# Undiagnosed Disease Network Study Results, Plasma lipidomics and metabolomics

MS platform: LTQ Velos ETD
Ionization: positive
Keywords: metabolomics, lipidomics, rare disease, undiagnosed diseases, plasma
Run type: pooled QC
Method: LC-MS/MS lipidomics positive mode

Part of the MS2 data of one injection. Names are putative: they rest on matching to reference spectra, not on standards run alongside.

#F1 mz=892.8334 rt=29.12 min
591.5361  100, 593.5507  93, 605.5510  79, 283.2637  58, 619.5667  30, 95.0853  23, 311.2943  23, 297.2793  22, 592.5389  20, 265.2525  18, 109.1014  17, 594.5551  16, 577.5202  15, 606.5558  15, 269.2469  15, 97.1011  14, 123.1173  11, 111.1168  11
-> Level 3: TG 53:1 | C56H106O6 | [M+NH4]+.
Peak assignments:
  619.5667 C40H75O4+
  605.5510 C39H73O4+
  593.5507 C38H73O4+
  591.5361 C38H71O4+
  577.5202 C37H69O4+
  311.2943 C20H39O2+
  297.2793 C19H37O2+
  283.2637 C18H35O2+
  269.2469 C17H33O2+
  265.2525 C18H33O+
  123.1173 C9H15+
  111.1168 C8H15+
  109.1014 C8H13+
  97.1011 C7H13+
  95.0853 C7H11+

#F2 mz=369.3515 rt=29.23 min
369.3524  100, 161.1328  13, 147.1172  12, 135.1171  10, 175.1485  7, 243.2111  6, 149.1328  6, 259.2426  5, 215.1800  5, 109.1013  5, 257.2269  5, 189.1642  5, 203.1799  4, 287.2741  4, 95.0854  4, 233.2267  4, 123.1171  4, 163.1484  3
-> The ion is C27H45+. Class: Steroids and steroid derivatives. Estimated probability 1.00.
Peak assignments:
  369.3524 C27H45+ (precursor)
  287.2741 C21H35+ (C6H10 lost)
  259.2426 C19H31+
  257.2269 C19H29+
  243.2111 C18H27+
  233.2267 C17H29+
  215.1800 C16H23+
  203.1799 C15H23+
  189.1642 C14H21+
  175.1485 C13H19+
  163.1484 C12H19+
  161.1328 C12H17+
  149.1328 C11H17+
  147.1172 C11H15+
  135.1171 C10H15+
  123.1171 C9H15+
  109.1013 C8H13+
  95.0854 C7H11+

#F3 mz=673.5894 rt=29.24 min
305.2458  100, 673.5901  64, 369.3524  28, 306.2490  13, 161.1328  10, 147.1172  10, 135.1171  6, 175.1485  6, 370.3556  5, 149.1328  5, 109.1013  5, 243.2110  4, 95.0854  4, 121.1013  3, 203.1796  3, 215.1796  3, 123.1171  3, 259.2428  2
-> C45H78NaO2+; most likely C45H78O2 as [M+Na]+. No structure assigned. Class: Steroids and steroid derivatives. Estimated probability 0.97.
Peak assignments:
  673.5901 C45H78NaO2+ (precursor)
  369.3524 C27H45+
  305.2458 C18H34NaO2+
  175.1485 C13H19+
  161.1328 C12H17+
  149.1328 C11H17+
  147.1172 C11H15+
  135.1171 C10H15+
  109.1013 C8H13+

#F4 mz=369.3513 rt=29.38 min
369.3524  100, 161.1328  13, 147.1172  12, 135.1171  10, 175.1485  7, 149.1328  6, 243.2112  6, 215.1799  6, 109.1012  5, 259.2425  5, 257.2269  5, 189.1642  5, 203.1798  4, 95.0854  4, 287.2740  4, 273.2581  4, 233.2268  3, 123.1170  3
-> The ion is C27H45+. Class: Steroids and steroid derivatives. Estimated probability 1.00.
Peak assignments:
  369.3524 C27H45+ (precursor)
  287.2740 C21H35+ (C6H10 lost)
  273.2581 C20H33+ (C7H12 lost)
  259.2425 C19H31+
  257.2269 C19H29+
  243.2112 C18H27+
  233.2268 C17H29+
  215.1799 C16H23+
  203.1798 C15H23+
  189.1642 C14H21+
  175.1485 C13H19+
  161.1328 C12H17+
  149.1328 C11H17+
  147.1172 C11H15+
  135.1171 C10H15+
  123.1170 C9H15+
  109.1012 C8H13+
  95.0854 C7H11+

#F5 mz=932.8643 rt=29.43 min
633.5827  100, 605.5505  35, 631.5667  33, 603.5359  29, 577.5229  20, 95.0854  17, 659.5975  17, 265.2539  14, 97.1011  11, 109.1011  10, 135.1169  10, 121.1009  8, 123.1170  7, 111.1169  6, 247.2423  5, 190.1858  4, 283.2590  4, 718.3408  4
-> Lipid: TG 56:2 (C59H110O6, [M+NH4]+).
Peak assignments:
  659.5975 C43H79O4+
  633.5827 C41H77O4+
  631.5667 C41H75O4+
  605.5505 C39H73O4+
  603.5359 C39H71O4+
  265.2539 C18H33O+
  247.2423 C18H31+
  135.1169 C10H15+
  123.1170 C9H15+
  121.1009 C9H13+
  111.1169 C8H15+
  109.1011 C8H13+
  97.1011 C7H13+
  95.0854 C7H11+

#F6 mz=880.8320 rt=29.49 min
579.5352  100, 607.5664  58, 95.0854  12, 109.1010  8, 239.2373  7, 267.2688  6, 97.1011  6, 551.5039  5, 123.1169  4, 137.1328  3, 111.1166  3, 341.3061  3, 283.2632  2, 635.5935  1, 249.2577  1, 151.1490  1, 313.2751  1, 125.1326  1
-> triacylglycerol; TG 52:0; C55H106O6; [M+NH4]+.
Peak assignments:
  607.5664 C39H75O4+
  579.5352 C37H71O4+
  551.5039 C35H67O4+
  267.2688 C18H35O+
  239.2373 C16H31O+
  123.1169 C9H15+
  109.1010 C8H13+
  97.1011 C7H13+
  95.0854 C7H11+

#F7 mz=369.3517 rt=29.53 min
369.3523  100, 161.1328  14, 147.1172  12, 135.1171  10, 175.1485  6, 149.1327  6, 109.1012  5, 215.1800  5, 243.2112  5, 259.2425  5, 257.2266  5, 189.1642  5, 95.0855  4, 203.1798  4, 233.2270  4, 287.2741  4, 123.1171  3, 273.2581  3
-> The ion is C27H45+. Class: Steroids and steroid derivatives. Estimated probability 1.00.
Peak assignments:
  369.3523 C27H45+ (precursor)
  287.2741 C21H35+ (C6H10 lost)
  273.2581 C20H33+ (C7H12 lost)
  259.2425 C19H31+
  257.2266 C19H29+
  243.2112 C18H27+
  233.2270 C17H29+
  215.1800 C16H23+
  203.1798 C15H23+
  189.1642 C14H21+
  175.1485 C13H19+
  161.1328 C12H17+
  149.1327 C11H17+
  147.1172 C11H15+
  135.1171 C10H15+
  123.1171 C9H15+
  109.1012 C8H13+
  95.0855 C7H11+

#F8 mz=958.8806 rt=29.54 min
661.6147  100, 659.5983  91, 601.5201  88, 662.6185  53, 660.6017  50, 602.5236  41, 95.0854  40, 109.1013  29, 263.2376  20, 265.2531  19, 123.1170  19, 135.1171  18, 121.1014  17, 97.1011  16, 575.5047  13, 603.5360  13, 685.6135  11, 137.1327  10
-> [M+NH4]+ of TG 58:3, C61H112O6 (rule-based lipid annotation).
Peak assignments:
  685.6135 C45H81O4+
  661.6147 C43H81O4+
  659.5983 C43H79O4+
  603.5360 C39H71O4+
  601.5201 C39H69O4+
  575.5047 C37H67O4+
  265.2531 C18H33O+
  263.2376 C18H31O+
  137.1327 C10H17+
  135.1171 C10H15+
  123.1170 C9H15+
  121.1014 C9H13+
  109.1013 C8H13+
  97.1011 C7H13+
  95.0854 C7H11+

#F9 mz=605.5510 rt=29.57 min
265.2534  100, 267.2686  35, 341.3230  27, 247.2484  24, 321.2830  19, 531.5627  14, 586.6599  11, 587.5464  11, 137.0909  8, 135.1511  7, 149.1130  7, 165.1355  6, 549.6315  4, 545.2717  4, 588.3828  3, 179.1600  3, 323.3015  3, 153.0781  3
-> The ion is C39H73O4+. Class: Fatty Acyls. Estimated probability 0.98.
Peak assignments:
  267.2686 C18H35O+
  265.2534 C18H33O+

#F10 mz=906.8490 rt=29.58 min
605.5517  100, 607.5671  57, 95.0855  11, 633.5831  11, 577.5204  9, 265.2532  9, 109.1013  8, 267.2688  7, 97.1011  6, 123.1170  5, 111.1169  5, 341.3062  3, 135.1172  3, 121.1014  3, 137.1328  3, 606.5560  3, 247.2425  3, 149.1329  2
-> triacylglycerol; TG 54:1; C57H108O6; [M+NH4]+.
Peak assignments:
  633.5831 C41H77O4+
  607.5671 C39H75O4+
  605.5517 C39H73O4+
  577.5204 C37H69O4+
  267.2688 C18H35O+
  265.2532 C18H33O+
  123.1170 C9H15+
  111.1169 C8H15+
  109.1013 C8H13+
  97.1011 C7H13+
  95.0855 C7H11+

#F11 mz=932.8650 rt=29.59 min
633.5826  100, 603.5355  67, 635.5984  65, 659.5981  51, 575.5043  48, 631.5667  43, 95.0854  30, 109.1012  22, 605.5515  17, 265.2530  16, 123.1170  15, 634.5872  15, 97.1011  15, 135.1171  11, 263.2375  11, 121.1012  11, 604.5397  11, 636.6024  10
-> [M+NH4]+ of TG 56:2, C59H110O6 (rule-based lipid annotation).
Peak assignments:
  659.5981 C43H79O4+
  635.5984 C41H79O4+
  633.5826 C41H77O4+
  631.5667 C41H75O4+
  605.5515 C39H73O4+
  603.5355 C39H71O4+
  575.5043 C37H67O4+
  265.2530 C18H33O+
  263.2375 C18H31O+
  135.1171 C10H15+
  123.1170 C9H15+
  121.1012 C9H13+
  109.1012 C8H13+
  97.1011 C7H13+
  95.0854 C7H11+

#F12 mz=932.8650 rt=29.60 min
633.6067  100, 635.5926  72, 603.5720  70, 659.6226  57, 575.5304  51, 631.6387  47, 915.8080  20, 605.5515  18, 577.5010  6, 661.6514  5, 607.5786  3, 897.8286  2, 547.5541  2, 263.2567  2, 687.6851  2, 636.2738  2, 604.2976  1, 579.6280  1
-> The ion is C59H114NO6+. Class: Glycerolipids. Estimated probability 0.95.
Peak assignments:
  661.6514 C44H85O3+
  631.6387 C43H83O2+
  605.5515 C39H73O4+
  603.5720 C40H75O3+
  575.5304 C37H69NO3+•

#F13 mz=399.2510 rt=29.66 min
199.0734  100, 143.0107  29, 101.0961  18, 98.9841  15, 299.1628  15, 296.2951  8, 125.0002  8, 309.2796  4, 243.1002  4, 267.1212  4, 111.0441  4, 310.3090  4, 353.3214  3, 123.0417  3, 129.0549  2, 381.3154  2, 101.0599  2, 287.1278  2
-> C18H39O7P, seen as [M+H]+; assigned to Tri(butoxyethyl)phosphate, CCCCOCCOP(=O)(OCCOCCCC)OCCOCCCC. Estimated probability 0.91.
Peak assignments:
  299.1628 C12H28O6P+ from *OP(=O)(OCCOCCCC)OCCOCCCC
  199.0734 C6H16O5P+
  143.0107 C2H8O5P+
  125.0002 C2H6O4P+
  101.0961 C6H13O+ from *CCOCCCC
  98.9841 H4O4P+
Chance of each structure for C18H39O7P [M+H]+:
  Tri(butoxyethyl)phosphate, CCCCOCCOP(=O)(OCCOCCCC)OCCOCCCC: 0.91
  not listed: 0.09

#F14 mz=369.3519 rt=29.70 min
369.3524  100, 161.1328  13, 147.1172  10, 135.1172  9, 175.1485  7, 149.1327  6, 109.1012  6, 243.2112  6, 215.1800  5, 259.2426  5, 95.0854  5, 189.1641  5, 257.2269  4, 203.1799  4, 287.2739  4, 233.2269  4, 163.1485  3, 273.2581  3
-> The ion is C27H45+. Estimated probability 1.00.
Peak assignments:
  369.3524 C27H45+ (precursor)
  287.2739 C21H35+ (C6H10 lost)
  273.2581 C20H33+ (C7H12 lost)
  259.2426 C19H31+
  257.2269 C19H29+
  243.2112 C18H27+
  233.2269 C17H29+
  215.1800 C16H23+
  203.1799 C15H23+
  189.1641 C14H21+
  175.1485 C13H19+
  163.1485 C12H19+
  161.1328 C12H17+
  149.1327 C11H17+
  147.1172 C11H15+
  135.1172 C10H15+
  109.1012 C8H13+
  95.0854 C7H11+

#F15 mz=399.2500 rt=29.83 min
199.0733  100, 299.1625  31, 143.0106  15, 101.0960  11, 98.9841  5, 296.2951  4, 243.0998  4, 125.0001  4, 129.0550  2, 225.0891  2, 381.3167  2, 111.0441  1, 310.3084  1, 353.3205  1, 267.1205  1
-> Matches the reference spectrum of Tri(butoxyethyl)phosphate. Formula C18H39O7P, ion [M+H]+, structure O(CCOCCCC)P(=O)(OCCOCCCC)OCCOCCCC.
Peak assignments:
  299.1625 C12H28O6P+ from *OP(=O)(OCCOCCCC)OCCOCCCC
  243.0998 C8H20O6P+
  225.0891 C8H18O5P+
  199.0733 C6H16O5P+
  143.0106 C2H8O5P+
  125.0001 C2H6O4P+
  101.0960 C6H13O+ from *CCOCCCC
  98.9841 H4O4P+

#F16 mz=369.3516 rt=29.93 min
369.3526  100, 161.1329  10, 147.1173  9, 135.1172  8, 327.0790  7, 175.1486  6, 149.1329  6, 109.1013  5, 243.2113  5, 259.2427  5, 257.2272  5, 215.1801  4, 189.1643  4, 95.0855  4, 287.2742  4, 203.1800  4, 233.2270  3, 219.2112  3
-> The ion is C27H45+. Class: Steroids and steroid derivatives. Estimated probability 1.00.
Peak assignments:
  369.3526 C27H45+ (precursor)
  287.2742 C21H35+ (C6H10 lost)
  259.2427 C19H31+
  257.2272 C19H29+
  243.2113 C18H27+
  233.2270 C17H29+
  219.2112 C16H27+
  215.1801 C16H23+
  203.1800 C15H23+
  189.1643 C14H21+
  175.1486 C13H19+
  161.1329 C12H17+
  149.1329 C11H17+
  147.1173 C11H15+
  135.1172 C10H15+
  109.1013 C8H13+
  95.0855 C7H11+

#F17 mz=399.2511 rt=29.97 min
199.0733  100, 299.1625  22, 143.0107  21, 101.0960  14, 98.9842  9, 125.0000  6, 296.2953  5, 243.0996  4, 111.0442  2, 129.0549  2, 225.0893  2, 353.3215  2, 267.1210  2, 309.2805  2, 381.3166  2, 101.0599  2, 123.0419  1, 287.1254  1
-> Formula C18H39O7P, ion [M+H]+. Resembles Tri(butoxyethyl)phosphate (CCCCOCCOP(=O)(OCCOCCCC)OCCOCCCC) but not peak for peak; possibly an isomer.
Peak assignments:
  299.1625 C12H28O6P+
  243.0996 C8H20O6P+
  225.0893 C8H18O5P+
  199.0733 C6H16O5P+
  143.0107 C2H8O5P+
  125.0000 C2H6O4P+
  101.0960 C6H13O+
  98.9842 H4O4P+

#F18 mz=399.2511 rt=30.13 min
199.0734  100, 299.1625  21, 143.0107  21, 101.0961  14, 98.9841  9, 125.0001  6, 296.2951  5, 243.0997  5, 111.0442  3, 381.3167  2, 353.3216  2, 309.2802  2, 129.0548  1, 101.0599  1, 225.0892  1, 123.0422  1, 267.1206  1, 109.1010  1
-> Level 3: C18H39O7P | [M+H]+ | Tri(butoxyethyl)phosphate or isomer | O(CCCC)CCOP(=O)(OCCOCCCC)OCCOCCCC. Compound class: Organic acids and derivatives > Organic phosphoric acids and derivatives.
Peak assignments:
  299.1625 C12H28O6P+
  243.0997 C8H20O6P+
  225.0892 C8H18O5P+
  199.0734 C6H16O5P+
  143.0107 C2H8O5P+
  125.0001 C2H6O4P+
  101.0961 C6H13O+
  98.9841 H4O4P+

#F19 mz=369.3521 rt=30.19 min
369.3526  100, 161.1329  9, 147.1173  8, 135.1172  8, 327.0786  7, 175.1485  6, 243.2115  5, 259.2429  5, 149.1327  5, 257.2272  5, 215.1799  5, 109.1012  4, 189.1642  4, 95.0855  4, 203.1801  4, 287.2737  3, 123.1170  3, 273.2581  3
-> The ion is C27H45+. Estimated probability 1.00.
Peak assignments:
  369.3526 C27H45+ (precursor)
  287.2737 C21H35+ (C6H10 lost)
  273.2581 C20H33+ (C7H12 lost)
  259.2429 C19H31+
  257.2272 C19H29+
  243.2115 C18H27+
  215.1799 C16H23+
  203.1801 C15H23+
  189.1642 C14H21+
  175.1485 C13H19+
  161.1329 C12H17+
  149.1327 C11H17+
  147.1173 C11H15+
  135.1172 C10H15+
  123.1170 C9H15+
  109.1012 C8H13+
  95.0855 C7H11+

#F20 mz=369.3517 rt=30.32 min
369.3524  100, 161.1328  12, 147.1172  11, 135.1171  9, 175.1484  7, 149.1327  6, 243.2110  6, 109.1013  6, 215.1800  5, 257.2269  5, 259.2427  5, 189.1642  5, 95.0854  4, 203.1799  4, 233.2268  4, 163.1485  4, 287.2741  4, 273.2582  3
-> The ion is C27H45+. Class: Steroids and steroid derivatives. Estimated probability 1.00.
Peak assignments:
  369.3524 C27H45+ (precursor)
  287.2741 C21H35+ (C6H10 lost)
  273.2582 C20H33+ (C7H12 lost)
  259.2427 C19H31+
  257.2269 C19H29+
  243.2110 C18H27+
  233.2268 C17H29+
  215.1800 C16H23+
  203.1799 C15H23+
  189.1642 C14H21+
  175.1484 C13H19+
  163.1485 C12H19+
  161.1328 C12H17+
  149.1327 C11H17+
  147.1172 C11H15+
  135.1171 C10H15+
  109.1013 C8H13+
  95.0854 C7H11+

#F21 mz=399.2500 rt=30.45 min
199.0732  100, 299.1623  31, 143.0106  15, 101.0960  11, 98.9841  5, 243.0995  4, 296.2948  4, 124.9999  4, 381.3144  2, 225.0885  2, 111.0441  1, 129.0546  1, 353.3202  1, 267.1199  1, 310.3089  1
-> [M+H]+ of Tri(butoxyethyl)phosphate (C18H39O7P); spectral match. CCCCOCCOP(=O)(OCCOCCCC)OCCOCCCC.
Peak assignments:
  299.1623 C12H28O6P+ from *OP(=O)(OCCOCCCC)OCCOCCCC
  243.0995 C8H20O6P+
  225.0885 C8H18O5P+
  199.0732 C6H16O5P+
  143.0106 C2H8O5P+
  124.9999 C2H6O4P+
  101.0960 C6H13O+ from *CCOCCCC
  98.9841 H4O4P+

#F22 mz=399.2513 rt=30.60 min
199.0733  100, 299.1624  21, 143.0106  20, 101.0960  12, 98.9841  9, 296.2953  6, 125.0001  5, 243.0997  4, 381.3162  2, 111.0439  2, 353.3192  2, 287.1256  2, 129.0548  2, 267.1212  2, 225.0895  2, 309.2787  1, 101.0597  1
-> C18H39O7P, [M+H]+: Tri(butoxyethyl)phosphate or an isomer (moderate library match). CCCCOCCOP(=O)(OCCOCCCC)OCCOCCCC. Belongs to Organic phosphoric acids and derivatives.
Peak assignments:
  299.1624 C12H28O6P+
  243.0997 C8H20O6P+
  225.0895 C8H18O5P+
  199.0733 C6H16O5P+
  143.0106 C2H8O5P+
  125.0001 C2H6O4P+
  101.0960 C6H13O+
  98.9841 H4O4P+

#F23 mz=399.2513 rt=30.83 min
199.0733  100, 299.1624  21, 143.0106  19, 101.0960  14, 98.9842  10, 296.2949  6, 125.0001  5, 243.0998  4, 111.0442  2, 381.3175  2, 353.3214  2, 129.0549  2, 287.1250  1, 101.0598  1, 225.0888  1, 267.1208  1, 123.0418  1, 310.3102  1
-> C18H39O7P, [M+H]+: Tri(butoxyethyl)phosphate or an isomer (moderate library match). CCCCOCCOP(=O)(OCCOCCCC)OCCOCCCC.
Peak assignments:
  299.1624 C12H28O6P+
  243.0998 C8H20O6P+
  225.0888 C8H18O5P+
  199.0733 C6H16O5P+
  143.0106 C2H8O5P+
  125.0001 C2H6O4P+
  101.0960 C6H13O+
  98.9842 H4O4P+

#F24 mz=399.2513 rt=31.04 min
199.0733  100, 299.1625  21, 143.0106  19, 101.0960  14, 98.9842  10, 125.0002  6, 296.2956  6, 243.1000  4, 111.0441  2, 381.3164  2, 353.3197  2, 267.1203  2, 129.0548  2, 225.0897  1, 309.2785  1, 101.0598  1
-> C18H39O7P, [M+H]+: Tri(butoxyethyl)phosphate or an isomer (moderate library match). CCCCOCCOP(=O)(OCCOCCCC)OCCOCCCC.
Peak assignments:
  299.1625 C12H28O6P+
  243.1000 C8H20O6P+
  225.0897 C8H18O5P+
  199.0733 C6H16O5P+
  143.0106 C2H8O5P+
  125.0002 C2H6O4P+
  101.0960 C6H13O+
  98.9842 H4O4P+

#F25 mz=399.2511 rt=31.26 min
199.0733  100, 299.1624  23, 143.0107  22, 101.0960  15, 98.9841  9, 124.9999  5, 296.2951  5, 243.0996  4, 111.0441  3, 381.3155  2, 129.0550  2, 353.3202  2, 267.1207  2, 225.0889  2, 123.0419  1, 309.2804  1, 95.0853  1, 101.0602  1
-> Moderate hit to Tri(butoxyethyl)phosphate, CCCCOCCOP(=O)(OCCOCCCC)OCCOCCCC; C18H39O7P as [M+H]+. The formula is firmer than the structure.
Peak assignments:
  299.1624 C12H28O6P+
  243.0996 C8H20O6P+
  225.0889 C8H18O5P+
  199.0733 C6H16O5P+
  143.0107 C2H8O5P+
  124.9999 C2H6O4P+
  101.0960 C6H13O+
  98.9841 H4O4P+

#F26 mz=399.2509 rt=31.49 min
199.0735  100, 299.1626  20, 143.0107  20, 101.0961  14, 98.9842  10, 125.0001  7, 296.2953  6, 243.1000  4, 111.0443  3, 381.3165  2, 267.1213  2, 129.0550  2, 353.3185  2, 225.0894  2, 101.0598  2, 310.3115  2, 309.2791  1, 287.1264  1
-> [M+H]+ of C18H39O7P. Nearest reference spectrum Tri(butoxyethyl)phosphate, CCCCOCCOP(=O)(OCCOCCCC)OCCOCCCC; the fit is partial, so an isomer is as likely.
Peak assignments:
  299.1626 C12H28O6P+
  243.1000 C8H20O6P+
  225.0894 C8H18O5P+
  199.0735 C6H16O5P+
  143.0107 C2H8O5P+
  125.0001 C2H6O4P+

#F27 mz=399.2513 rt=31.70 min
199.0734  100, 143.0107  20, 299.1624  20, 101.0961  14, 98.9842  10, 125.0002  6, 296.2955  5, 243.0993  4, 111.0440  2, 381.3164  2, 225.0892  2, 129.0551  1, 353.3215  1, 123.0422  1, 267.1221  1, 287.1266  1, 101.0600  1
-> Tentative: Tri(butoxyethyl)phosphate (C18H39O7P, [M+H]+), CCCCOCCOP(=O)(OCCOCCCC)OCCOCCCC, or a close isomer. (Organic phosphoric acids and derivatives).
Peak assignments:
  299.1624 C12H28O6P+
  243.0993 C8H20O6P+
  225.0892 C8H18O5P+
  199.0734 C6H16O5P+
  143.0107 C2H8O5P+
  125.0002 C2H6O4P+
  101.0961 C6H13O+
  98.9842 H4O4P+

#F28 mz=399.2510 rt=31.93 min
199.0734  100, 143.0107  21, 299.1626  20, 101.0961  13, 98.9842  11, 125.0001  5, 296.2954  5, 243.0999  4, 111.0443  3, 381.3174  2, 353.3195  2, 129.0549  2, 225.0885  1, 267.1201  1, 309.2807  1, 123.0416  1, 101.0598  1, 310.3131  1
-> Tentative: Tri(butoxyethyl)phosphate (C18H39O7P, [M+H]+), CCCCOCCOP(=O)(OCCOCCCC)OCCOCCCC, or a close isomer. (Organic acids and derivatives / Organic phosphoric acids and derivatives).
Peak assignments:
  299.1626 C12H28O6P+
  243.0999 C8H20O6P+
  225.0885 C8H18O5P+
  199.0734 C6H16O5P+
  143.0107 C2H8O5P+
  125.0001 C2H6O4P+
  101.0961 C6H13O+
  98.9842 H4O4P+

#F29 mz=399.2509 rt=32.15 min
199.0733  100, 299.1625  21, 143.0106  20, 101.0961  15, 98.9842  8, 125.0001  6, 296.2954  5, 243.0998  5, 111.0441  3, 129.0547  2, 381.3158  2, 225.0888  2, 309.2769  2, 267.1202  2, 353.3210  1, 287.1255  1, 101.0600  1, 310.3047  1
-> Level 3: C18H39O7P | [M+H]+ | Tri(butoxyethyl)phosphate or isomer | CCCCOCCOP(=O)(OCCOCCCC)OCCOCCCC.
Peak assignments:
  299.1625 C12H28O6P+
  243.0998 C8H20O6P+
  225.0888 C8H18O5P+
  199.0733 C6H16O5P+
  143.0106 C2H8O5P+
  125.0001 C2H6O4P+
  101.0961 C6H13O+
  98.9842 H4O4P+
